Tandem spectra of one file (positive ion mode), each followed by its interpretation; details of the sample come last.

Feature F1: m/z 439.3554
ABUNDANT (>33%): 439.3565 [C30H47O2+ (precursor)]. LESS ABUNDANT (8-33%): 149.1321; 207.1757 [C14H23O+]; 287.2349. LOW ABUNDANCE (<8%): 149.0948; 189.1640 [C14H21+]; 191.1797 [C14H23+]; 205.1585 [C14H21O+]; 233.1547 [C15H21O2+]; 233.1897 [C16H25O+].
Annotation?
Ion C30H47O2+, likely [M+H]+ of C30H46O2; structure open. Class: Prenol lipids. Elutes at 498 s.

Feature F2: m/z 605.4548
ABUNDANT (>33%): 177.0551 [C10H9O3+]; 559.4519 [C39H59O2+ (loss of CH2O2)]. LESS ABUNDANT (8-33%): 147.1177 [C11H15+]; 161.1356; 173.1320; 193.1238 [C12H17O2+]; 201.1648 [C15H21+]; 313.2172 [C21H29O2+]; 517.3524; 605.4495.
Which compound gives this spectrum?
Ion formula C40H61O4+; adduct and structure open. Elutes at 503 s.

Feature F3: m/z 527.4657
ABUNDANT (>33%): 135.1184 [C10H15+]; 149.1344; 219.2108 [C16H27+]; 237.2212 [C16H29O+]. LESS ABUNDANT (8-33%): 95.0887; 97.1045; 109.1039; 121.1030; 139.1141; 163.1490 [C12H19+].
Annotation?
Ion C32H63O5+, likely [M+H]+ of C32H62O5; structure open. Elutes at 521 s.
Ranked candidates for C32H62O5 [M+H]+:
  16-(16-hydroxyhexadecanoyloxy)hexadecanoic acid, O=C(O)CCCCCCCCCCCCCCCOC(=O)CCCCCCCCCCCCCCCO: 0.44
  none of these: 0.56

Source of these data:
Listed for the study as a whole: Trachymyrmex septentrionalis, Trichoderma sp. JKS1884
Acquired on: maXis
Sample metadata: time: day 4; material: fungus garden; treatment: untreated (dry); extract: dichloromethane:methanol 2:1
Data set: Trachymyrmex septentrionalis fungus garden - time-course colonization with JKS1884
